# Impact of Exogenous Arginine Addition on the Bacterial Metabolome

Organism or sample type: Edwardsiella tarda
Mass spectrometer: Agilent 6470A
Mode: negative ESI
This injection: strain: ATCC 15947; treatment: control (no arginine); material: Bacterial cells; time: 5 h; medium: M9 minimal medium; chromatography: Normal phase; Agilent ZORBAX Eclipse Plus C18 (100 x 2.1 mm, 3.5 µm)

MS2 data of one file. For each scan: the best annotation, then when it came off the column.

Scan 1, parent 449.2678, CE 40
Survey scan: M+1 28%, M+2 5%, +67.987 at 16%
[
MZ 78.958, h 10, ion O3P-
MZ 110.984, h 6, ion CH4O4P-
MZ 152.995, h 5, ion C3H6O5P-
MZ 167.011, h 8, ion C4H8O5P-
MZ 185.021, h 2
MZ 281.249, h 100, ion C18H33O2-
MZ 282.252, h 3
MZ 449.267, h 34, ion precursor
]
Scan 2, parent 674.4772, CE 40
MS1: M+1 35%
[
MZ 78.958, h 32, ion O3P-
MZ 112.984, h 3
MZ 115.919, h 7
MZ 129.974, h 4
MZ 130.943, h 7
MZ 140.011, h 4, ion C2H7NO4P-
MZ 152.994, h 13, ion C3H6O5P-
MZ 189.866, h 4
MZ 203.855, h 4
MZ 227.201, h 44, ion C14H27O2-
MZ 267.233, h 100, ion C17H31O2-
MZ 307.999, h 5
MZ 318.946, h 3
MZ 326.005, h 4
MZ 337.975, h 4
MZ 351.989, h 4
MZ 424.255, h 4
MZ 532.108, h 3
MZ 539.179, h 3
MZ 674.473, h 22, ion precursor
]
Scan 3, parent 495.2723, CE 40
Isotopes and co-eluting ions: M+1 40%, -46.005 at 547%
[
MZ 78.958, h 15, ion O3P-
MZ 116.868, h 4
MZ 123.926, h 4
MZ 129.172, h 3
MZ 138.928, h 8
MZ 146.960, h 8
MZ 152.995, h 17, ion C3H6O5P-
MZ 164.926, h 4
MZ 166.069, h 4
MZ 166.923, h 18
MZ 174.956, h 14
MZ 267.233, h 100, ion C17H31O2-
MZ 278.911, h 4
MZ 290.936, h 5
MZ 296.884, h 11
MZ 495.275, h 44, ion precursor
]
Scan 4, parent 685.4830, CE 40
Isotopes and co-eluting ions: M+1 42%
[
MZ 78.958, h 16, ion O3P-
MZ 130.943, h 7
MZ 152.995, h 14, ion C3H6O5P-
MZ 224.868, h 11
MZ 253.217, h 28, ion C16H29O2-
MZ 260.828, h 6
MZ 267.232, h 100, ion C17H31O2-
MZ 281.247, h 11, ion C18H33O2-
MZ 312.980, h 7
MZ 685.485, h 10
]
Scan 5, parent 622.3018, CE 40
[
MZ 78.958, h 56, ion O3P-
MZ 85.028, h 6, ion C4H5O2-
MZ 96.968, h 3
MZ 129.018, h 15, ion C5H5O4-
MZ 152.995, h 100, ion C3H6O5P-
MZ 172.060, h 2
MZ 196.038, h 3
MZ 218.756, h 5
MZ 267.233, h 13, ion C17H31O2-
MZ 295.264, h 15, ion C19H35O2-
MZ 354.074, h 2
MZ 449.267, h 32, ion C25H40NO4P-•
MZ 464.277, h 5, ion C22H43NO7P-
MZ 492.309, h 10, ion C24H47NO7P-
]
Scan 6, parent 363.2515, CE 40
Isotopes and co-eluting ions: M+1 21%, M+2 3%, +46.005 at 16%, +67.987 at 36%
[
MZ 114.987, h 5
MZ 130.982, h 13
MZ 158.978, h 25
MZ 218.778, h 8
MZ 226.966, h 10
MZ 227.202, h 7, ion C14H27O2-
MZ 295.264, h 100, ion C19H35O2-
MZ 296.267, h 4
MZ 363.252, h 63, ion precursor
]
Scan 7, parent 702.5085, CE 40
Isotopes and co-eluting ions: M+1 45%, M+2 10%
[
MZ 78.958, h 12, ion O3P-
MZ 140.010, h 5, ion C2H7NO4P-
MZ 152.995, h 4
MZ 217.770, h 17
MZ 227.200, h 7, ion C14H27O2-
MZ 228.205, h 2
MZ 255.233, h 33, ion C16H31O2-
MZ 267.233, h 100, ion C17H31O2-
MZ 268.236, h 3
MZ 452.280, h 2
MZ 702.508, h 22, ion precursor
]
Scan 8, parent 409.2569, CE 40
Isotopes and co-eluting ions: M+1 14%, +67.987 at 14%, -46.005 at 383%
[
MZ 55.896, h 6
MZ 75.008, h 100, ion C2H3O3-
MZ 78.958, h 23
MZ 100.889, h 5
MZ 152.994, h 34
MZ 217.917, h 68
MZ 241.216, h 18, ion C15H29O2-
MZ 283.264, h 42, ion C18H35O2-
MZ 341.269, h 36, ion C20H37O4-
MZ 351.249, h 10, ion C19H36NaO4-
MZ 353.255, h 6
MZ 402.266, h 6
]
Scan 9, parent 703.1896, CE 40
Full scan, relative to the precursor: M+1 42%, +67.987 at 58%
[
MZ 78.958, h 13, ion O3P-
MZ 112.984, h 100, ion C2F3O2-
MZ 130.982, h 9
MZ 158.978, h 26, ion CH3O9-
MZ 180.972, h 14, ion C2HN2O8-
MZ 218.037, h 76
MZ 226.966, h 10
MZ 248.961, h 21
MZ 267.234, h 9
MZ 295.263, h 38
MZ 362.939, h 10
MZ 363.251, h 32
MZ 431.239, h 14
MZ 499.229, h 16
MZ 649.816, h 8
]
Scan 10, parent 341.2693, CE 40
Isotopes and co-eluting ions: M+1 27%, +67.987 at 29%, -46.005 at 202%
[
MZ 75.008, h 100, ion C2H3O3-
MZ 216.988, h 2
MZ 218.197, h 12
MZ 218.224, h 3
MZ 283.264, h 30, ion C18H35O2-
MZ 295.264, h 2
MZ 341.270, h 12, ion precursor
]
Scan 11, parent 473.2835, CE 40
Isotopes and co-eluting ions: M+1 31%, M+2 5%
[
MZ 78.958, h 1, ion O3P-
MZ 189.127, h 1
MZ 205.159, h 20, ion C14H21O-
MZ 219.120, h 2
MZ 267.115, h 1
MZ 443.234, h 1
MZ 457.251, h 11, ion C27H38O4P-
MZ 458.254, h 1
MZ 473.283, h 100, ion precursor
]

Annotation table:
1 (449.2678): C22H42O7P-; most likely C22H43O7P as [M-H]-. No structure assigned. Eluted at 11.0 min.
Candidates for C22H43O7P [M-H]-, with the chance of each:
  CCCCCCCCC=CCCCCCCCC(=O)OCC(O)COP(=O)(O)OC 0.52
  (2-methoxy-3-phosphonooxypropyl) (Z)-octadec-9-enoate, CCCCCCCCC=CCCCCCCCC(=O)OCC(COP(=O)(O)O)OC 0.07
  CCCCCCCCC=CCCCCCCCC(=O)OC(CO)COP(=O)(O)OC 0.05
  other 0.36
2 (674.4772): [M-H]- of PE 14:0_17:1, C36H70NO8P (rule-based lipid annotation). Double-bond positions are not determined. Eluted at 10.6 min.
3 (495.2723): Composition C23H44O9P-; not identified further. Eluted at 11.7 min.
4 (685.4830): Level 3: PA 17:1_18:1 | C38H71O8P | [M-H]-. Eluted at 11.0 min.
5 (622.3018): Composition C28H49NO12P-; not identified further. Eluted at 11.0 min.
6 (363.2515): C20H36NaO4-; most likely C20H38O4 as [M+Na-2H]-. No structure assigned. Another ion of the same compound would help confirm this. Eluted at 11.2 min.
7 (702.5085): Lipid: PE 16:0_17:1 (C38H74NO8P, [M-H]-). Eluted at 11.0 min.
8 (409.2569): Composition C21H38NaO6-; not identified further. Another ion of the same compound would help confirm this. Eluted at 11.2 min.
9 (703.1896): Level 4: C30H36F3N2O12P | [M-H]-. Eluted at 11.2 min.
10 (341.2693): Composition C20H37O4-; not identified further. Eluted at 11.2 min.
11 (473.2835): C28H42O4P-; most likely C28H43O4P as [M-H]-. No structure assigned. Eluted at 11.0 min.
Candidates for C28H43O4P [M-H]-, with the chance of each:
  bis(2,4-ditert-butylphenyl) hydrogen phosphate, CC(C)(C)c1ccc(OP(=O)(O)Oc2ccc(C(C)(C)C)cc2C(C)(C)C)c(C(C)(C)C)c1 0.44
  bis(3,5-ditert-butyl-4-hydroxyphenyl)phosphinic acid, CC(C)(C)c1cc(P(=O)(O)c2cc(C(C)(C)C)c(O)c(C(C)(C)C)c2)cc(C(C)(C)C)c1O 0.11
  bis(3,5-ditert-butylphenyl) hydrogen phosphate, CC(C)(C)c1cc(OP(=O)(O)Oc2cc(C(C)(C)C)cc(C(C)(C)C)c2)cc(C(C)(C)C)c1 0.04
  other 0.41
